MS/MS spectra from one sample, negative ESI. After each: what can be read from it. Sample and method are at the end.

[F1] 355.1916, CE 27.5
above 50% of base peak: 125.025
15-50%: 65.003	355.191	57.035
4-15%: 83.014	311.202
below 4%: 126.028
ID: Likely formula C22H28O4 ([M-H]-, ion C22H27O4-). Estimated probability 0.98.
Chance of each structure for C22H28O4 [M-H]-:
8% CCC=CCC=CCC=CCC=CCCC(=O)c1c(O)cc(O)cc1O (in silico)
92% none of these

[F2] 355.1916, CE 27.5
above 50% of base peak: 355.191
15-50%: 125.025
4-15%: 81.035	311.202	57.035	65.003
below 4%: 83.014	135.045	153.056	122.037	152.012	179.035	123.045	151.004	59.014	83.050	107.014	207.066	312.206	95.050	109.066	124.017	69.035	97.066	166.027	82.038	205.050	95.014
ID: Fragments: 311.202 C21H27O2-, 125.025 C6H5O3-, 83.014 C4H3O2-, 81.035 C5H5O-, 65.003 C4HO-, 57.035 C3H5O-. Likely formula C22H28O4 ([M-H]-, ion C22H27O4-). Class: Organooxygen compounds. Estimated probability 0.98.

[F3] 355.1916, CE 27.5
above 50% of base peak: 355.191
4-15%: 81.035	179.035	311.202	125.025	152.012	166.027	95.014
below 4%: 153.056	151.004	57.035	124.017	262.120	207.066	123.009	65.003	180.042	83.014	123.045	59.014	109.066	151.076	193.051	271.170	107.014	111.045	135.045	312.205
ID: Assigned ions: 311.202 C21H27O2-, 179.035 C9H7O4-, 125.025 C6H5O3-, 81.035 C5H5O-. Likely formula C22H28O4 ([M-H]-, ion C22H27O4-). Class: Organooxygen compounds. Estimated probability 1.00.

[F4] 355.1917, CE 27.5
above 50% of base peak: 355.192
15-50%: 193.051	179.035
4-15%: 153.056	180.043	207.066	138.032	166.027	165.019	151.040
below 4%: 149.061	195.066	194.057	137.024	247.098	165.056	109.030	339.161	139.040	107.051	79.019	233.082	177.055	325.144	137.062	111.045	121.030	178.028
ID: Assigned ions: 193.051 C10H9O4-, 179.035 C9H7O4-, 153.056 C8H9O3-. Likely formula C22H28O4 ([M-H]-, ion C22H27O4-). Estimated probability 0.83.
Chance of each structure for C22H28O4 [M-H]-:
14% C=C1CCC2OC3=C(CC4(C)C(C)CCC1(C)C24)C(=O)C(OC)=CC3=O
3% C=C1CCCC2(C)C1CCC1(C)OC3=C(CC12)C(=O)C(OCC)=CC3=O
83% none of these

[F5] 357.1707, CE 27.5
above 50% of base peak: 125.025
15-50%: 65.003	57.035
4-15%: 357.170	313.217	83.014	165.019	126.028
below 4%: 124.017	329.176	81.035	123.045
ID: Assigned ions: 125.025 C6H5O3-, 65.003 C4HO-, 57.035 C3H5O-. Likely formula C21H26O5 ([M-H]-, ion C21H25O5-). Estimated probability 0.98.

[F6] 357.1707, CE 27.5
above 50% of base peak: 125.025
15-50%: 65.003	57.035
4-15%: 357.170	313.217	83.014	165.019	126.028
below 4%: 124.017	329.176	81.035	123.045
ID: Likely formula C21H26O5 ([M-H]-, ion C21H25O5-). Estimated probability 0.98.

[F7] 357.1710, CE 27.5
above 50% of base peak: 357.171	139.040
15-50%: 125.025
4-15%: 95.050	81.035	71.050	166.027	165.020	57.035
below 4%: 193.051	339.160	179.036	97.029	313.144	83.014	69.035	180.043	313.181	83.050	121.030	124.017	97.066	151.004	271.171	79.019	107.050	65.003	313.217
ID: Likely formula C21H26O5 ([M-H]-, ion C21H25O5-). Estimated probability 0.96.

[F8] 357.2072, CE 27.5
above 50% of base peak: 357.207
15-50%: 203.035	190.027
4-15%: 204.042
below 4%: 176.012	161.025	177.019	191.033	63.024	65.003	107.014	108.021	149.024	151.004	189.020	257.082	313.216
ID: Composition C22H29O4-; not identified further. Class: Benzopyrans. Estimated probability 0.99.

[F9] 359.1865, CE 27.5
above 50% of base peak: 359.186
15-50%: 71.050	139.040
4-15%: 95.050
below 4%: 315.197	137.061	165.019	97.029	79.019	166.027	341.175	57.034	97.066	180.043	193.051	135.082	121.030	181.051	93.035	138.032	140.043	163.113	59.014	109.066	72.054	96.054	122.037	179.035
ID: Main product ions: 315.197 C20H27O3-, 165.019 C8H5O4-, 139.040 C7H7O3-, 137.061 C8H9O2-, 95.050 C6H7O-, 71.050 C4H7O-. Likely formula C21H28O5 ([M-H]-, ion C21H27O5-). Estimated probability 0.99.

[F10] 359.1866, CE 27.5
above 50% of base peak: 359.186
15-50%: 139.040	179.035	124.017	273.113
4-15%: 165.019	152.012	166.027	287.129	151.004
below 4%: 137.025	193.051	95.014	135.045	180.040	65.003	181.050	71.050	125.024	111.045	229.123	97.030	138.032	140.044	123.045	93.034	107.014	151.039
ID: Likely formula C21H28O5 ([M-H]-, ion C21H27O5-). Estimated probability 0.99.

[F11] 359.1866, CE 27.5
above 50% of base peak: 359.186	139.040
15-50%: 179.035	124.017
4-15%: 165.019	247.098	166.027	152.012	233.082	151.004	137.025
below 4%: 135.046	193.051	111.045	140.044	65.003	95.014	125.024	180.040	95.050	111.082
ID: Assigned ions: 247.098 C14H15O4-, 179.035 C9H7O4-, 165.019 C8H5O4-, 139.040 C7H7O3-. Likely formula C21H28O5 ([M-H]-, ion C21H27O5-). Estimated probability 0.99.

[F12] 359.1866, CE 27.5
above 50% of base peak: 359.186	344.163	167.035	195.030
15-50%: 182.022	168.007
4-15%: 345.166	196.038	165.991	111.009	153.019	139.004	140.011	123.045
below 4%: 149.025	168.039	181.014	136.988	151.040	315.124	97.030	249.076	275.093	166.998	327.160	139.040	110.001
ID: Likely formula C21H28O5 ([M-H]-, ion C21H27O5-). Class: Organooxygen compounds. Estimated probability 0.99.

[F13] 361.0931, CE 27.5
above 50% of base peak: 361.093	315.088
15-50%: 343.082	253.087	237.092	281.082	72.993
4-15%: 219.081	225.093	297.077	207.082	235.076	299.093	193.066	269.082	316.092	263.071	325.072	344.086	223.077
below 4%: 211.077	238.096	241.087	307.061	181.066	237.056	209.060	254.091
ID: Composition C18H17O8-; not identified further. Estimated probability 1.00.

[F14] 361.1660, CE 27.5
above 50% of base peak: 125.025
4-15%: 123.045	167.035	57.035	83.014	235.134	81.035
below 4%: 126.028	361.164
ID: Likely formula C20H26O6 ([M-H]-, ion C20H25O6-). Estimated probability 0.98.

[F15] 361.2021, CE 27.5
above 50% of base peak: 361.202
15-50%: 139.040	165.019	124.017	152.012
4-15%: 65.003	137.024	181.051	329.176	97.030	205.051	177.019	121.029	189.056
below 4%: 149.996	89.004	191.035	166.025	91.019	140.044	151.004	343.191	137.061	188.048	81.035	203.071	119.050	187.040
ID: Likely formula C21H30O5 ([M-H]-, ion C21H29O5-). Estimated probability 0.99.

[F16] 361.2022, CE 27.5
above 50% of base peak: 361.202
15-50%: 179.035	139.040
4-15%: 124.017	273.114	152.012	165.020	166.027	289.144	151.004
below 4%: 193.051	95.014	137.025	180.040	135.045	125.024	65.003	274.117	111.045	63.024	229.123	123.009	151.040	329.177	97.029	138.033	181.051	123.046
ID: Peaks explained: 289.144 C17H21O4-, 273.114 C16H17O4-, 193.051 C10H9O4-, 179.035 C9H7O4-, 165.020 C8H5O4-, 139.040 C7H7O3-. Likely formula C21H30O5 ([M-H]-, ion C21H29O5-). Estimated probability 0.97.

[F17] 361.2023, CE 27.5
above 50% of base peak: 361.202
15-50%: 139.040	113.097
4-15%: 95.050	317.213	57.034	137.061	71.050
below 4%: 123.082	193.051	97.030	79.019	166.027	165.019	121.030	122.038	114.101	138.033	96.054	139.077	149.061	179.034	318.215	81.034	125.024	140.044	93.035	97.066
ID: Likely formula C21H30O5 ([M-H]-, ion C21H29O5-). Estimated probability 0.97.

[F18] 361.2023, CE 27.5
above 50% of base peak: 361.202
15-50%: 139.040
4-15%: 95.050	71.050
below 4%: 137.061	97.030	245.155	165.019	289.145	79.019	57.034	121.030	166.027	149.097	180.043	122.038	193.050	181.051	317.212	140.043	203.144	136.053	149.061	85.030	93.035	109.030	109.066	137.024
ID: Likely formula C21H30O5 ([M-H]-, ion C21H29O5-). Estimated probability 0.96.

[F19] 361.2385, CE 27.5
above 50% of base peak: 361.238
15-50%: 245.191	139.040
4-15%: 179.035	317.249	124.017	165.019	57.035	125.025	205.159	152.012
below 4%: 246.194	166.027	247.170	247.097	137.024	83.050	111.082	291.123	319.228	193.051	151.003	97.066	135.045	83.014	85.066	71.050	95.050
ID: Likely formula C22H34O4 ([M-H]-, ion C22H33O4-). Estimated probability 0.92.

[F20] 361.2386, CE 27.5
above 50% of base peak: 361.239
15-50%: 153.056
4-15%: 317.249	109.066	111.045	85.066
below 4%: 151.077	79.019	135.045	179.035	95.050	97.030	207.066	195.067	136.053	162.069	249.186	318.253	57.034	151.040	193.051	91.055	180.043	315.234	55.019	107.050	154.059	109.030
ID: Fragment formulas: 317.249 C21H33O2-, 153.056 C8H9O3-. Likely formula C22H34O4 ([M-H]-, ion C22H33O4-). Estimated probability 0.99.

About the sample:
Source given for the study: Syzygium hancei
Acquired on: Q Exactive
Data set: Reference metabolome of Syzygium hancei, several tissues, redundant spectra removed
